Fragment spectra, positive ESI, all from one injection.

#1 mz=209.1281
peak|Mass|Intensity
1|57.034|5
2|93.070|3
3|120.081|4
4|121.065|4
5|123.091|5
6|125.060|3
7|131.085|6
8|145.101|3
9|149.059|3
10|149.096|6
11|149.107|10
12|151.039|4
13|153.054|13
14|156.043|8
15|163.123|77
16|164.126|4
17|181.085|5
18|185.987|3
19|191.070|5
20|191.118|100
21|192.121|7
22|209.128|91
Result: The ion is C11H17N2O2+. (p = 0.99). Retention 183 s.
Peak assignments: 57.034 C3H5O+ (loss of C8H12N2O) | 120.081 C8H10N+ (loss of C3H7NO2) | 121.065 C8H9O+ (loss of C3H8N2O) | 123.091 C7H11N2+ (loss of C4H6O2) | 131.085 C10H11+ (loss of CH6N2O2) | 149.096 C10H13O+ (loss of CH4N2O) | 149.107 C9H13N2+ (loss of C2H4O2) | 163.123 C10H15N2+ (loss of CH2O2) | 191.118 C11H15N2O+ (loss of H2O) | 209.128 precursor

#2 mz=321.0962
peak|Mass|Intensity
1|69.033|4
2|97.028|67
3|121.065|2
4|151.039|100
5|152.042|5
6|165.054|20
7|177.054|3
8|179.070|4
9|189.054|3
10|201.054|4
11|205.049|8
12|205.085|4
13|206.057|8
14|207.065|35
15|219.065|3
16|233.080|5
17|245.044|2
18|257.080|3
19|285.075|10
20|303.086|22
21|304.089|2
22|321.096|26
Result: The ion is C16H17O7+. (p = 0.99). Retention 184 s.
Peak assignments: 97.028 C5H5O2+ | 151.039 C8H7O3+ (loss of C8H10O4) | 165.054 C9H9O3+ (loss of C7H8O4) | 205.049 C11H9O4+ (loss of C5H8O3) | 207.065 C11H11O4+ (loss of C5H6O3) | 233.080 C13H13O4+ (loss of C3H4O3) | 285.075 C16H13O5+ (loss of 2 H2O) | 303.086 C16H15O6+ (loss of H2O) | 321.096 precursor

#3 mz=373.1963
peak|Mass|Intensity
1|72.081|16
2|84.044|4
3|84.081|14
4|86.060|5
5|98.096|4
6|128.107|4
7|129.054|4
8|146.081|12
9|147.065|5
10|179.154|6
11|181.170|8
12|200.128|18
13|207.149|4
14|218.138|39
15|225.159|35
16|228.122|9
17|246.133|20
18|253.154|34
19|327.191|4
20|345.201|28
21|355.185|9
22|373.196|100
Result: Ion C17H29N2O7+, likely [M+H]+ of C17H28N2O7; structure open. (p = 0.85). Retention 185 s.
Peak assignments: 72.081 C4H10N+ | 84.044 C4H6NO+ | 84.081 C5H10N+ | 86.060 C4H8NO+ | 98.096 C6H12N+ | 128.107 C7H14NO+ | 129.054 C6H9O3+ | 146.081 C6H12NO3+ | 147.065 C6H11O4+ | 179.154 C11H19N2+ (loss of C6H10O7) | 181.170 C11H21N2+ (loss of C6H8O7) | 200.128 C10H18NO3+ (loss of C7H11NO4) | 207.149 C12H19N2O+ (loss of C5H10O6) | 218.138 C10H20NO4+ (loss of C7H9NO3) | 225.159 C12H21N2O2+ (loss of C5H8O5) | 228.122 C11H18NO4+ (loss of C6H11NO3) | 246.133 C11H20NO5+ (loss of C6H9NO2) | 253.154 C13H21N2O3+ (loss of C4H8O4) | 327.191 C16H27N2O5+ (loss of CH2O2) | 345.201 C16H29N2O6+ (loss of CO) | 355.185 C17H27N2O6+ (loss of H2O) | 373.196 precursor

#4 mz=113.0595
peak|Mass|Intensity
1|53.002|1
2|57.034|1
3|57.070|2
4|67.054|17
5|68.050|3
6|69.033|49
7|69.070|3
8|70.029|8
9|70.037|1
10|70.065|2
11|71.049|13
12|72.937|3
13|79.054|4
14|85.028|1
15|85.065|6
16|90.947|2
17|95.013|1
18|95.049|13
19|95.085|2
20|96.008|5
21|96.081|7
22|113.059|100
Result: The ion is C6H9O2+. May be an in-source fragment. (p = 1.00). Retention 185 s.
Peak assignments: 57.070 C4H9+ (loss of C2O2) | 67.054 C5H7+ (loss of CH2O2) | 69.033 C4H5O+ (loss of C2H4O) | 69.070 C5H9+ (loss of CO2) | 71.049 C4H7O+ (loss of C2H2O) | 85.065 C5H9O+ (loss of CO) | 95.049 C6H7O+ (loss of H2O) | 113.059 precursor

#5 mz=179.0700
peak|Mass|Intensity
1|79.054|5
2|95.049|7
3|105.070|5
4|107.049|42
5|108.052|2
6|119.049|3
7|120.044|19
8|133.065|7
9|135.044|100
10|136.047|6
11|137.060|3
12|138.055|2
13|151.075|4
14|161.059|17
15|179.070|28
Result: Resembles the [M+H]+ spectrum of Cinnamic acid (O=C(O)C=Cc1ccccc1, m/z 149.0597); the precursor differs by +CH2O. Ion C10H11O3+, neutral C10H10O3. The link is tentative. Retention 187 s.
Peak assignments: 95.049 C6H7O+ (loss of C4H4O2) | 105.070 C8H9+ (loss of C2H2O3) | 107.049 C7H7O+ (loss of C3H4O2) | 133.065 C9H9O+ (loss of CH2O2) | 135.044 C8H7O2+ (loss of C2H4O) | 161.059 C10H9O2+ (loss of H2O) | 179.070 precursor

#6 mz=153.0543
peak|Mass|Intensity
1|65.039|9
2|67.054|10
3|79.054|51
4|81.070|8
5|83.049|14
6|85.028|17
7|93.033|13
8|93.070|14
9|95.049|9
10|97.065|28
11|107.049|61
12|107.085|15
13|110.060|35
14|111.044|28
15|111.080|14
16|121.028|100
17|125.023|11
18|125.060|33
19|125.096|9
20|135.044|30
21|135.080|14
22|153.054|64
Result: The ion is C8H9O3+. (p = 1.00). Retention 187 s.
Peak assignments: 65.039 C5H5+ (loss of C3H4O3) | 67.054 C5H7+ (loss of C3H2O3) | 79.054 C6H7+ (loss of C2H2O3) | 81.070 C6H9+ (loss of C2O3) | 83.049 C5H7O+ (loss of C3H2O2) | 85.028 C4H5O2+ (loss of C4H4O) | 93.033 C6H5O+ (loss of C2H4O2) | 95.049 C6H7O+ (loss of C2H2O2) | 97.065 C6H9O+ (loss of C2O2) | 107.049 C7H7O+ (loss of CH2O2) | 111.044 C6H7O2+ (loss of C2H2O) | 121.028 C7H5O2+ (loss of CH4O) | 125.023 C6H5O3+ (loss of C2H4) | 125.060 C7H9O2+ (loss of CO) | 135.044 C8H7O2+ (loss of H2O) | 153.054 precursor

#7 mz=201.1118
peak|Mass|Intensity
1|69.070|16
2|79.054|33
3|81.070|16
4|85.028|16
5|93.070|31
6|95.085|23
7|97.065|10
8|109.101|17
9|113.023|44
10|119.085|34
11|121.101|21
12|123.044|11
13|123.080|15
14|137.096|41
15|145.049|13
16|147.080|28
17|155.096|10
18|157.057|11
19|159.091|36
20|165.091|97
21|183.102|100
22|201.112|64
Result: The ion is C10H17O4+. (p = 1.00). Retention 188 s.
Peak assignments: 69.070 C5H9+ (loss of C5H8O4) | 79.054 C6H7+ (loss of C4H10O4) | 81.070 C6H9+ (loss of C4H8O4) | 85.028 C4H5O2+ (loss of C6H12O2) | 93.070 C7H9+ (loss of C3H8O4) | 95.085 C7H11+ (loss of C3H6O4) | 97.065 C6H9O+ (loss of C4H8O3) | 109.101 C8H13+ (loss of C2H4O4) | 113.023 C5H5O3+ (loss of C5H12O) | 119.085 C9H11+ (loss of CH6O4) | 123.044 C7H7O2+ (loss of C3H10O2) | 123.080 C8H11O+ (loss of C2H6O3) | 137.096 C9H13O+ (loss of CH2O2 + H2O) | 145.049 C6H9O4+ (loss of C4H8) | 147.080 C10H11O+ (loss of 3 H2O) | 165.091 C10H13O2+ (loss of 2 H2O) | 183.102 C10H15O3+ (loss of H2O) | 201.112 precursor

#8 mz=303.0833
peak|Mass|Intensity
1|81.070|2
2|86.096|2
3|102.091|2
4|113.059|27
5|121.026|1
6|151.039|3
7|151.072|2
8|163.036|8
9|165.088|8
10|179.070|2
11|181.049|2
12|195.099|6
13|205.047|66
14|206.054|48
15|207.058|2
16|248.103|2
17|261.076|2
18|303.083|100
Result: Ion C14H16NaO6+, likely [M+Na]+ of C14H16O6; structure open. (p = 0.97). Retention 190 s.
Peak assignments: 113.059 C6H9O2+ (loss of C8H7NaO4) | 151.039 C8H7O3+ (loss of C6H9NaO3) | 163.036 C7H8NaO3+ (loss of C7H8O3) | 205.047 C9H10NaO4+ (loss of C5H6O2) | 206.054 C9H11NaO4+• | 303.083 precursor
Ranked candidates for C14H16O6 [M+Na]+: 0.14 COc1cc(C(C)(O)C2OC(=O)C=C2C)oc(=O)c1C (in silico) | 0.04 COC1=CC(=O)OC2(C)C1C1C(OC)=CC(=O)OC12C | 0.82 other

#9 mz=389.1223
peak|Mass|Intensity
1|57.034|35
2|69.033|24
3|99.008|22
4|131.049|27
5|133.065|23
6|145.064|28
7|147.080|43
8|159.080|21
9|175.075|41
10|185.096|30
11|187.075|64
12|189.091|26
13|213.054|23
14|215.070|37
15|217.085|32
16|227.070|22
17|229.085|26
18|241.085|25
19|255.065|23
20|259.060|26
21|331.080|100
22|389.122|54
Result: Best ion formula, uncertain: C20H21O8+. (p = 0.77). Retention 192 s.
Peak assignments: 57.034 C3H5O+ | 69.033 C4H5O+ | 99.008 C4H3O3+ | 131.049 C9H7O+ | 133.065 C9H9O+ | 145.064 C10H9O+ | 147.080 C10H11O+ | 159.080 C11H11O+ | 175.075 C11H11O2+ | 185.096 C13H13O+ | 187.075 C12H11O2+ | 189.091 C12H13O2+ | 213.054 C13H9O3+ (loss of C7H12O5) | 215.070 C13H11O3+ (loss of C7H10O5) | 217.085 C13H13O3+ (loss of C7H8O5) | 227.070 C14H11O3+ (loss of C6H10O5) | 229.085 C14H13O3+ (loss of C6H8O5) | 241.085 C15H13O3+ (loss of C5H8O5) | 255.065 C15H11O4+ (loss of C5H10O4) | 259.060 C14H11O5+ (loss of C6H10O3) | 331.080 C17H15O7+ (loss of C3H6O) | 389.122 precursor

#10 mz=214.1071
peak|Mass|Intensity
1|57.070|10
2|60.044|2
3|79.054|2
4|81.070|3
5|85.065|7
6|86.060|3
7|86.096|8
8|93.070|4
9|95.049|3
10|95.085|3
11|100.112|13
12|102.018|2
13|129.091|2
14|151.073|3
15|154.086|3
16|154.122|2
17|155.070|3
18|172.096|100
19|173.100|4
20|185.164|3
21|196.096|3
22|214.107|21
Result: The ion is C10H16NO4+. (p = 1.00). Retention 192 s.
Peak assignments: 57.070 C4H9+ (loss of C6H7NO4) | 85.065 C5H9O+ (loss of C5H7NO3) | 86.096 C5H12N+ (loss of C5H4O4) | 93.070 C7H9+ (loss of C3H7NO4) | 100.112 C6H14N+ (loss of C4H2O4) | 172.096 C8H14NO3+ (loss of C2H2O) | 214.107 precursor

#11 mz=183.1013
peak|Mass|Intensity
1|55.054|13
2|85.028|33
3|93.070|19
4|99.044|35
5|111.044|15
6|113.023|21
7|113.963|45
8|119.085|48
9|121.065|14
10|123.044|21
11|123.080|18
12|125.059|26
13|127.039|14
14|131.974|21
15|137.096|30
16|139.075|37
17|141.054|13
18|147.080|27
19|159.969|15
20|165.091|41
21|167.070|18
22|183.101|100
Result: Ion C10H15O3+, likely [M+H]+ of C10H14O3; structure open. (p = 0.94). Retention 196 s.
Peak assignments: 55.054 C4H7+ (loss of C6H8O3) | 85.028 C4H5O2+ (loss of C6H10O) | 93.070 C7H9+ (loss of C3H6O3) | 99.044 C5H7O2+ (loss of C5H8O) | 111.044 C6H7O2+ (loss of C4H8O) | 113.023 C5H5O3+ (loss of C5H10) | 119.085 C9H11+ (loss of CH2O2 + H2O) | 121.065 C8H9O+ (loss of C2H6O2) | 123.044 C7H7O2+ (loss of C3H8O) | 123.080 C8H11O+ (loss of C2H4O2) | 125.059 C7H9O2+ (loss of C3H6O) | 127.039 C6H7O3+ (loss of C4H8) | 137.096 C9H13O+ (loss of CH2O2) | 139.075 C8H11O2+ (loss of C2H4O) | 141.054 C7H9O3+ (loss of C3H6) | 147.080 C10H11O+ (loss of 2 H2O) | 165.091 C10H13O2+ (loss of H2O) | 167.070 C9H11O3+ (loss of CH4) | 183.101 precursor

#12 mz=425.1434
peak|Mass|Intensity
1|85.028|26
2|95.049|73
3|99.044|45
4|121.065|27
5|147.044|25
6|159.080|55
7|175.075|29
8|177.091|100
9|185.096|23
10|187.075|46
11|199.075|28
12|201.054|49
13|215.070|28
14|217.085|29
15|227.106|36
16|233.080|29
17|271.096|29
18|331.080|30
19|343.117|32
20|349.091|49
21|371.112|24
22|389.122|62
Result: Best ion formula, uncertain: C20H25O10+. (p = 0.87). Retention 196 s.
Peak assignments: 85.028 C4H5O2+ | 95.049 C6H7O+ | 99.044 C5H7O2+ | 121.065 C8H9O+ | 147.044 C9H7O2+ | 159.080 C11H11O+ | 175.075 C11H11O2+ | 177.091 C11H13O2+ | 185.096 C13H13O+ | 187.075 C12H11O2+ | 199.075 C13H11O2+ | 201.054 C12H9O3+ | 215.070 C13H11O3+ | 217.085 C13H13O3+ | 227.106 C15H15O2+ (loss of C5H10O8) | 233.080 C13H13O4+ (loss of C7H12O6) | 271.096 C16H15O4+ (loss of C4H10O6) | 331.080 C17H15O7+ (loss of C3H10O3) | 343.117 C19H19O6+ (loss of CH6O4) | 349.091 C17H17O8+ (loss of C3H8O2) | 371.112 C20H19O7+ (loss of 3 H2O) | 389.122 C20H21O8+ (loss of 2 H2O)

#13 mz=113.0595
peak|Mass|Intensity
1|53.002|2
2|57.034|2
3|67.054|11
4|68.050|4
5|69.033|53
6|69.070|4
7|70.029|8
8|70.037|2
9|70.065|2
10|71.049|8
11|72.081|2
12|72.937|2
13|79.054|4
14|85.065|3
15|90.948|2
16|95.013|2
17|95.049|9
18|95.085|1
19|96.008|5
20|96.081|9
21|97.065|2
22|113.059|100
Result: The ion is C6H9O2+. (p = 1.00). Retention 197 s.
Peak assignments: 67.054 C5H7+ (loss of CH2O2) | 69.033 C4H5O+ (loss of C2H4O) | 69.070 C5H9+ (loss of CO2) | 71.049 C4H7O+ (loss of C2H2O) | 85.065 C5H9O+ (loss of CO) | 95.049 C6H7O+ (loss of H2O) | 113.059 precursor
Ranked candidates for C6H10O3 [M+H-H2O]+: 0.14 (Hydroxyethyl)methacrylate, C=C(C)C(=O)OCCO | 0.86 other

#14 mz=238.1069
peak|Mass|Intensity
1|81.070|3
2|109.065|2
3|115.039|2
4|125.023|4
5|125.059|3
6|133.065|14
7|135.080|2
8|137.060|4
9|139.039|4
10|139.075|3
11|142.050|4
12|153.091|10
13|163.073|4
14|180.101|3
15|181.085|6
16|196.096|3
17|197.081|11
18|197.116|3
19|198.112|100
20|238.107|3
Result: The ion is C12H16NO4+. Likely class: Carboxylic acids and derivatives. (p = 1.00). Retention 198 s.
Peak assignments: 133.065 C9H9O+ (loss of C3H7NO3) | 142.050 C6H8NO3+ (loss of C6H8O) | 153.091 C9H13O2+ (loss of C3H3NO2) | 181.085 C10H13O3+ (loss of C2H3NO) | 197.081 C10H13O4+ (loss of C2H3N) | 238.107 precursor

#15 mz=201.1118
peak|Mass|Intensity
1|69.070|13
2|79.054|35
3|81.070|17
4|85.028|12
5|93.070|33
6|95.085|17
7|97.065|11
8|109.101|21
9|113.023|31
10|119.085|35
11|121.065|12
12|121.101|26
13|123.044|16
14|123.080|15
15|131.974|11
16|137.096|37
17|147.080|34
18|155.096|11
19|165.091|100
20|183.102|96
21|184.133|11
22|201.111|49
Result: The ion is C10H17O4+. (p = 1.00). Retention 199 s.
Peak assignments: 69.070 C5H9+ (loss of C5H8O4) | 79.054 C6H7+ (loss of C4H10O4) | 81.070 C6H9+ (loss of C4H8O4) | 85.028 C4H5O2+ (loss of C6H12O2) | 93.070 C7H9+ (loss of C3H8O4) | 95.085 C7H11+ (loss of C3H6O4) | 97.065 C6H9O+ (loss of C4H8O3) | 109.101 C8H13+ (loss of C2H4O4) | 113.023 C5H5O3+ (loss of C5H12O) | 119.085 C9H11+ (loss of CH6O4) | 121.065 C8H9O+ (loss of C2H8O3) | 123.044 C7H7O2+ (loss of C3H10O2) | 123.080 C8H11O+ (loss of C2H6O3) | 137.096 C9H13O+ (loss of CH2O2 + H2O) | 147.080 C10H11O+ (loss of 3 H2O) | 165.091 C10H13O2+ (loss of 2 H2O) | 183.102 C10H15O3+ (loss of H2O) | 201.111 precursor

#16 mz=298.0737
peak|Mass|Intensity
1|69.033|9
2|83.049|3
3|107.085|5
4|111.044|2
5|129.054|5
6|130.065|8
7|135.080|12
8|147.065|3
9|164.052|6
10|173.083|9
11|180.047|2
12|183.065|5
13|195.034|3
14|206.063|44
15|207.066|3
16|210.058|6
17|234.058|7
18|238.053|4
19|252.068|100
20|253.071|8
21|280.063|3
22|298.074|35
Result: Ion C13H16NO5S+, likely [M+H]+ of C13H15NO5S; structure open. (p = 0.89). Retention 202 s.
Peak assignments: 69.033 C4H5O+ | 107.085 C8H11+ (loss of C5H5NO5S) | 129.054 C6H9O3+ (loss of C7H7NO2S) | 130.065 C9H8N+ (loss of C4H8O5S) | 135.080 C9H11O+ (loss of C4H5NO4S) | 164.052 C9H10NS+ (loss of C4H6O5) | 183.065 C9H11O4+ (loss of C4H5NOS) | 206.063 C11H12NOS+ (loss of C2H4O4) | 210.058 C10H12NO2S+ (loss of C3H4O3) | 234.058 C12H12NO2S+ (loss of CH2O2 + H2O) | 238.053 C11H12NO3S+ (loss of C2H4O2) | 252.068 C12H14NO3S+ (loss of CH2O2) | 298.074 precursor

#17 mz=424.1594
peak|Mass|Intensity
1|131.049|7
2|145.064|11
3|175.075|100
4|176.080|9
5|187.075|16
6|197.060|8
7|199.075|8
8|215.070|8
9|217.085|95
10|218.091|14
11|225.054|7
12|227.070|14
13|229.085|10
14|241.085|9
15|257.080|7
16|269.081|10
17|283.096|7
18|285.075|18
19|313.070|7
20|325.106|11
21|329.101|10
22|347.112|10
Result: Ion C20H26NO9+, likely [M+NH4]+ of C20H22O9; structure open. (p = 0.95). Retention 203 s.
Peak assignments: 131.049 C9H7O+ | 145.064 C10H9O+ | 175.075 C11H11O2+ | 187.075 C12H11O2+ | 197.060 C13H9O2+ | 199.075 C13H11O2+ | 215.070 C13H11O3+ | 217.085 C13H13O3+ | 225.054 C14H9O3+ (loss of C6H17NO6) | 227.070 C14H11O3+ (loss of C6H15NO6) | 229.085 C14H13O3+ (loss of C6H13NO6) | 241.085 C15H13O3+ (loss of C5H13NO6) | 257.080 C15H13O4+ (loss of C5H13NO5) | 283.096 C17H15O4+ (loss of C3H11NO5) | 313.070 C17H13O6+ (loss of C3H13NO3) | 325.106 C19H17O5+ (loss of CH9NO4) | 329.101 C18H17O6+ (loss of C2H9NO3) | 347.112 C18H19O7+ (loss of C2H7NO2)

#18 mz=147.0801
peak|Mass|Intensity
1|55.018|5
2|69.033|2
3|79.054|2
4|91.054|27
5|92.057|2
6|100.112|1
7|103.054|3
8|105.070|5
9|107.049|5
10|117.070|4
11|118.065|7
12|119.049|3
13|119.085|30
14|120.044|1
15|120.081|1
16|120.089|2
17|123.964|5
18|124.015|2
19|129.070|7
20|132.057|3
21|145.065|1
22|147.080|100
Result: The ion is C10H11O+. (p = 1.00). Retention 206 s.
Peak assignments: 55.018 C3H3O+ (loss of C7H8) | 69.033 C4H5O+ (loss of C6H6) | 79.054 C6H7+ (loss of C4H4O) | 91.054 C7H7+ (loss of C3H4O) | 103.054 C8H7+ (loss of C2H4O) | 105.070 C8H9+ (loss of C2H2O) | 107.049 C7H7O+ (loss of C3H4) | 117.070 C9H9+ (loss of CH2O) | 119.049 C8H7O+ (loss of C2H4) | 119.085 C9H11+ (loss of CO) | 129.070 C10H9+ (loss of H2O) | 132.057 C9H8O+• | 147.080 precursor

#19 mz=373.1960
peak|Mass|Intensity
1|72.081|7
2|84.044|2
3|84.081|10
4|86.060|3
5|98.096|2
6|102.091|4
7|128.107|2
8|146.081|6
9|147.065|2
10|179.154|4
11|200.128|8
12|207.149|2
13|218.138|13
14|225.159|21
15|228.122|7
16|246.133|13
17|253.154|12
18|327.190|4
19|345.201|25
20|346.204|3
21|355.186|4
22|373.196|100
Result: Ion C17H29N2O7+, likely [M+H]+ of C17H28N2O7; structure open. (p = 0.84). Retention 206 s.
Peak assignments: 72.081 C4H10N+ | 84.044 C4H6NO+ | 84.081 C5H10N+ | 86.060 C4H8NO+ | 98.096 C6H12N+ | 102.091 C5H12NO+ | 128.107 C7H14NO+ | 146.081 C6H12NO3+ | 147.065 C6H11O4+ | 179.154 C11H19N2+ (loss of C6H10O7) | 200.128 C10H18NO3+ (loss of C7H11NO4) | 207.149 C12H19N2O+ (loss of C5H10O6) | 218.138 C10H20NO4+ (loss of C7H9NO3) | 225.159 C12H21N2O2+ (loss of C5H8O5) | 228.122 C11H18NO4+ (loss of C6H11NO3) | 246.133 C11H20NO5+ (loss of C6H9NO2) | 253.154 C13H21N2O3+ (loss of C4H8O4) | 327.190 C16H27N2O5+ (loss of CH2O2) | 345.201 C16H29N2O6+ (loss of CO) | 355.186 C17H27N2O6+ (loss of H2O) | 373.196 precursor

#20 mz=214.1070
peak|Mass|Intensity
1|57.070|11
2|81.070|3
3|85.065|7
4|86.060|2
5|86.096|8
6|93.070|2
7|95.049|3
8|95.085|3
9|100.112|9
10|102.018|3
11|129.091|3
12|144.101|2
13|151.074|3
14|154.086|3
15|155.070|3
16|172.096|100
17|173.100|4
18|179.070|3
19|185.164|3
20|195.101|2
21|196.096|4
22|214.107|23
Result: The ion is C10H16NO4+. (p = 1.00). Retention 206 s.
Peak assignments: 57.070 C4H9+ (loss of C6H7NO4) | 85.065 C5H9O+ (loss of C5H7NO3) | 86.096 C5H12N+ (loss of C5H4O4) | 100.112 C6H14N+ (loss of C4H2O4) | 172.096 C8H14NO3+ (loss of C2H2O) | 214.107 precursor

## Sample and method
Organism or sample type: Alternaria
Mass spectrometer: Q Exactive
Method: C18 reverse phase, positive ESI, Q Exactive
Extract: ethyl acetate
Time: 3 weeks
Material: fungal culture extract
Dataset: Chemical and Genetic Fungal Diversity
MassIVE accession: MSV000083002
